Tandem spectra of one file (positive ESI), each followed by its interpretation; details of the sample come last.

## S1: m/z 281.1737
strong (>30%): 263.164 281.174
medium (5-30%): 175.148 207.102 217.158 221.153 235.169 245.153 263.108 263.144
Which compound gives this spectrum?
Ion formula C16H25O4+; adduct and structure open. RT = 16.9 min

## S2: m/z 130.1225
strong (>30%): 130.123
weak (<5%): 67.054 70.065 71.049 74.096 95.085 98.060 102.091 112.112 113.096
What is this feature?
Peaks explained: 112.112 C7H14N+, 95.085 C7H11+. Likely formula C7H15NO ([M+H]+, ion C7H16NO+). RT = 16.9 min

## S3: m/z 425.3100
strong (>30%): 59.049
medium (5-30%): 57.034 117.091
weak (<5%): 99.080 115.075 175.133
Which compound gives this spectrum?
Putatively PPG (7) (C21H44O8, [M+H]+): C(C)(COC(C)COC(C)COC(C)CO)OCC(C)OCC(C)OCC(C)O. RT = 16.9 min

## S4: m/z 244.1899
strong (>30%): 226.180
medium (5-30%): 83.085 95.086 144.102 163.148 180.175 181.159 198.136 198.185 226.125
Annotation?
Likely formula C13H25NO3 ([M+H]+, ion C13H26NO3+). Class: Fatty Acyls. RT = 17.0 min.
Chance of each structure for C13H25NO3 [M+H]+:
13-amino-13-oxotridecanoic acid, NC(=O)CCCCCCCCCCCC(=O)O (in silico) 0.21
something else 0.79

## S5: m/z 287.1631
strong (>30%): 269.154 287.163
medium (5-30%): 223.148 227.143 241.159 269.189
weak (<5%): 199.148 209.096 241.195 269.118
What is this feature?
Main product ions: 269.154 C18H21O2+, 241.159 C17H21O+, 227.143 C16H19O+, 223.148 C17H19+, 209.096 C15H13O+, 199.148 C15H19+. Ion formula C18H23O3+; adduct and structure open. RT = 17.0 min

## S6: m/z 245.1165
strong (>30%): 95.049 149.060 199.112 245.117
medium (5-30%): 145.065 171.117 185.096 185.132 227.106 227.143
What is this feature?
Ion formula C15H17O3+; adduct and structure open. RT = 17.0 min

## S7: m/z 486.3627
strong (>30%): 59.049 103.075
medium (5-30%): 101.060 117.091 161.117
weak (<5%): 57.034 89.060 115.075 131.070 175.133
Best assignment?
Likely formula C23H48O9 ([M+NH4]+, ion C23H52NO9+). RT = 17.1 min.
Chance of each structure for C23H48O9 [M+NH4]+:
CC(O)COC(C)COC(C)COC(C)COC(C)COC(C)COC(C)COCCO (in silico) 0.09
CC(CO)OCC(C)OCC(C)OCC(C)OCC(C)OCC(C)OCC(C)OCCO (in silico) 0.03
something else 0.88

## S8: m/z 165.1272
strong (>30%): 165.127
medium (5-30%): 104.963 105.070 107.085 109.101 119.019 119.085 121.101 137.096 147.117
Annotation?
Main product ions: 147.117 C11H15+, 119.085 C9H11+, 109.101 C8H13+. Ion formula C11H17O+; adduct and structure open. RT = 17.1 min

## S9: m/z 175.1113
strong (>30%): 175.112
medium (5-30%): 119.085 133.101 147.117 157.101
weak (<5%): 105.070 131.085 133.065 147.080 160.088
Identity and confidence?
Ion formula C12H15O+; adduct and structure open. RT = 17.1 min

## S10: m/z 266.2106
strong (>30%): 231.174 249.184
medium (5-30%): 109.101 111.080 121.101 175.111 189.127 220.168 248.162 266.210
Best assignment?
Best ion formula, uncertain: C16H28NO2+. RT = 17.2 min

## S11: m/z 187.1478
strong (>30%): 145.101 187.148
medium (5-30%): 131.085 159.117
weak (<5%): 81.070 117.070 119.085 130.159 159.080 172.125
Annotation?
Fragments: 159.117 C12H15+, 145.101 C11H13+, 131.085 C10H11+, 119.085 C9H11+, 117.070 C9H9+, 81.070 C6H9+. Ion formula C14H19+; adduct and structure open. RT = 17.2 min

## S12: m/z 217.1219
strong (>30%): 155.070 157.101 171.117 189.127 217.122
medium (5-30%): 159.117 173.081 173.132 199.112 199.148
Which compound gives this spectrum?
Ion formula C14H17O2+; adduct and structure open. RT = 17.2 min

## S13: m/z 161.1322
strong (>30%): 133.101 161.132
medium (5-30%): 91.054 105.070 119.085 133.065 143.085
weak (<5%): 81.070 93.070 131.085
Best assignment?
Ion formula C12H17+; adduct and structure open. RT = 17.2 min.
Chance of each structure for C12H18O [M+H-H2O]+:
1-ethenyl-2-methyl-5-prop-1-en-2-ylcyclohex-2-en-1-ol, C=CC1(O)CC(C(=C)C)CC=C1C 0.06
3-(6,6-dimethyl-2-bicyclo[3.1.1]hept-2-enyl)prop-2-en-1-ol, CC1(C)C2CC=C(C=CCO)C1C2 0.04
something else 0.90

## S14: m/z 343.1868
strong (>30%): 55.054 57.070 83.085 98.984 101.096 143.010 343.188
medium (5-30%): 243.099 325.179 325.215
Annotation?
Likely formula C14H31O7P ([M+H]+, ion C14H32O7P+). Class: Organic phosphoric acids and derivatives. RT = 17.2 min.
Chance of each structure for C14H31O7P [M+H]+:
bis(2-butoxyethyl) 2-hydroxyethyl phosphate, CCCCOCCOP(=O)(OCCO)OCCOCCCC 0.30
CCCCOCCOCCOP(=O)(O)OCCOCCCC (in silico) 0.11
something else 0.59

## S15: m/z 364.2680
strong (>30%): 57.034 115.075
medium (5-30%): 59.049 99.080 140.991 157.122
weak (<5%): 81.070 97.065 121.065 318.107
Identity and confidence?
Likely formula C18H34O6 ([M+NH4]+, ion C18H38NO6+). RT = 17.3 min

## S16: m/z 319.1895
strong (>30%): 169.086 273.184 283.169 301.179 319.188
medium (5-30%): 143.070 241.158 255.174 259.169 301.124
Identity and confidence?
Ion formula C19H27O4+; adduct and structure open. RT = 17.3 min

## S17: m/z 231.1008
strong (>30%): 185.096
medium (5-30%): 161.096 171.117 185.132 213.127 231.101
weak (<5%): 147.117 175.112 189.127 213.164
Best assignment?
Likely formula C14H14O3 ([M+H]+, ion C14H15O3+). RT = 17.3 min

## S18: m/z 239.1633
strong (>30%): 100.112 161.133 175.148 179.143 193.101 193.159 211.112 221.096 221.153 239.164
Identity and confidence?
Main product ions: 221.153 C14H21O2+, 193.159 C13H21O+, 179.143 C12H19O+, 175.148 C13H19+, 161.133 C12H17+. Ion formula C14H23O3+; adduct and structure open. RT = 17.3 min

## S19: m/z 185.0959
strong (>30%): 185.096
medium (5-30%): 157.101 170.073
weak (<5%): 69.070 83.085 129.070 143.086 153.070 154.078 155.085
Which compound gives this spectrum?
Ion formula C13H13O+; adduct and structure open. RT = 17.3 min

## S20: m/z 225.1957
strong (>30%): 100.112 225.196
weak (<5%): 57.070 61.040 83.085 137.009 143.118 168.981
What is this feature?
Dicyclohexylurea, O=C(NC1CCCCC1)NC1CCCCC1; C13H24N2O, [M+H]+. No standard was run. RT = 17.3 min.
Chance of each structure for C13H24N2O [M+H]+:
Dicyclohexylurea, O=C(NC1CCCCC1)NC1CCCCC1 0.97
something else 0.03

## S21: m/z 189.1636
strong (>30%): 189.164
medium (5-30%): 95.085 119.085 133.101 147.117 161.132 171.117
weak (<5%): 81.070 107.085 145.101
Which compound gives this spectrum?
Ion formula C14H21+; adduct and structure open. RT = 17.4 min

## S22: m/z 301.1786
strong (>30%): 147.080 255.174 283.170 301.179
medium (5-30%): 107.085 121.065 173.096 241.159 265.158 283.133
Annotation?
Ion formula C19H25O3+; adduct and structure open. RT = 17.4 min

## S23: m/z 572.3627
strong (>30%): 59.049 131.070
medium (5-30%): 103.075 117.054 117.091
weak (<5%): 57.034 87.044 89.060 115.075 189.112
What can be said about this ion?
Likely formula C26H50O12 ([M+NH4]+, ion C26H54NO12+). RT = 17.4 min

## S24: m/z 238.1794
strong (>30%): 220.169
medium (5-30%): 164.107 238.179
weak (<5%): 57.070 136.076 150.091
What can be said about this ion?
Likely formula C14H23NO2 ([M+H]+, ion C14H24NO2+). RT = 17.4 min

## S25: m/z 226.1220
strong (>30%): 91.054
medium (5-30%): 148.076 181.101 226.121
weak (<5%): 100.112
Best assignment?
Ion formula C15H16NO+; adduct and structure open. RT = 17.5 min

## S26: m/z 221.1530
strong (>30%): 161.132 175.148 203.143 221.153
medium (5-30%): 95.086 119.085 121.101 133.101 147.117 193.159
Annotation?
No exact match. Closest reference: 5-hydroxyculmorin, CC1(C)C(O)CCC2(C)C3C(O)CC2(C)C(O)C31 ([M+H-2H2O]+ 219.1743), shifted by +1.9793 (+O -CH2). Ion formula C14H21O2+. The scaffold is a hypothesis. RT = 17.5 min

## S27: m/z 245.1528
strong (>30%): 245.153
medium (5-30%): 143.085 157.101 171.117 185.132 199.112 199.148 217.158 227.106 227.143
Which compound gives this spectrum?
Fragments: 227.143 C16H19O+, 199.148 C15H19+, 199.112 C14H15O+, 185.132 C14H17+, 171.117 C13H15+, 157.101 C12H13+. Ion formula C16H21O2+; adduct and structure open. RT = 17.5 min

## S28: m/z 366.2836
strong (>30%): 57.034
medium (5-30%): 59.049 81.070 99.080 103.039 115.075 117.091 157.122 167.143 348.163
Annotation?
Likely formula C18H36O6 ([M+NH4]+, ion C18H40NO6+). RT = 17.5 min.
Chance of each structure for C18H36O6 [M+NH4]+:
C=CCOCC(C)OCC(C)OCC(C)OCC(C)OCC(C)O 0.38
C=CCOC(C)COC(C)COC(C)COC(C)COC(C)CO 0.17
CC1COC(C)COC(C)COC(C)COC(C)COC(C)CO1 0.16
something else 0.29

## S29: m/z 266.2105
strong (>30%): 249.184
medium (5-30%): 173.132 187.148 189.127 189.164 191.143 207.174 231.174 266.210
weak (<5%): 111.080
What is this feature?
Peaks explained: 249.184 C16H25O2+, 231.174 C16H23O+, 189.164 C14H21+, 189.127 C13H17O+. Ion formula C16H28NO2+; adduct and structure open. RT = 17.6 min

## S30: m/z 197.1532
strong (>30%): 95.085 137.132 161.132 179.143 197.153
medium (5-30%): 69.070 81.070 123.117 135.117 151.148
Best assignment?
Ion formula C12H21O2+; adduct and structure open. RT = 17.6 min

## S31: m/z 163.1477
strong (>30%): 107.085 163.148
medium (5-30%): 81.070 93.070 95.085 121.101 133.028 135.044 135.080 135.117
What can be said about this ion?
Peaks explained: 135.117 C10H15+, 121.101 C9H13+, 107.085 C8H11+. Ion formula C12H19+; adduct and structure open. RT = 17.6 min

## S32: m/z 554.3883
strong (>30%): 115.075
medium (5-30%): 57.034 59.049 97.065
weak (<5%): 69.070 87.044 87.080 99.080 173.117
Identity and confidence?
Fragments: 115.075 C6H11O2+, 97.065 C6H9O+, 87.044 C4H7O2+, 69.070 C5H9+, 59.049 C3H7O+, 57.034 C3H5O+. Likely formula C27H52O10 ([M+NH4]+, ion C27H56NO10+). RT = 17.6 min.
Chance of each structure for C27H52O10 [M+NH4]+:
CC(COCC1CO1)OCC(C)OCC(C)OCC(C)OCC(C)OCC(C)OCC(C)OCC1CO1 0.11
something else 0.89

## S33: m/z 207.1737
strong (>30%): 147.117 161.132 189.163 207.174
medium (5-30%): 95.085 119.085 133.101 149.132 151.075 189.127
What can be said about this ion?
Ion formula C14H23O+; adduct and structure open. RT = 17.7 min

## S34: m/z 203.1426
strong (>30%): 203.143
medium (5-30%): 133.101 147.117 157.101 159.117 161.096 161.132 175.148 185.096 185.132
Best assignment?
Ion formula C14H19O+; adduct and structure open. RT = 17.7 min

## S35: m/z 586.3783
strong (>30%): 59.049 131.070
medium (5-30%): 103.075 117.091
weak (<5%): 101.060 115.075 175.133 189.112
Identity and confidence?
Likely formula C27H52O12 ([M+NH4]+, ion C27H56NO12+). RT = 17.7 min

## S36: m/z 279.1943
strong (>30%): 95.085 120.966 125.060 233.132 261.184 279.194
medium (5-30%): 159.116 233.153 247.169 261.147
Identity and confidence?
Ion formula C17H27O3+; adduct and structure open. RT = 17.7 min

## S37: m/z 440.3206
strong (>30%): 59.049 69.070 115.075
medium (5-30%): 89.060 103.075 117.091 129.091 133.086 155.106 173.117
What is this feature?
Likely formula C21H42O8 ([M+NH4]+, ion C21H46NO8+). RT = 17.7 min

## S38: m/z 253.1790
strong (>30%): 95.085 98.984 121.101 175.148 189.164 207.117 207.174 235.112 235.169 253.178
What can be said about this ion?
Likely formula C15H24O3 ([M+H]+, ion C15H25O3+). RT = 17.7 min

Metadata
Instrument: Q Exactive HF
Preparation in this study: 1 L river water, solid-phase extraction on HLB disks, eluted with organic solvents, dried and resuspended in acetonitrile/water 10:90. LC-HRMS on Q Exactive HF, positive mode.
Material: river surface water
Extract: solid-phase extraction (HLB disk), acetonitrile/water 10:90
Setting: river, Luxembourg monitoring
Method: LC-HRMS Q Exactive HF, positive mode
Dataset: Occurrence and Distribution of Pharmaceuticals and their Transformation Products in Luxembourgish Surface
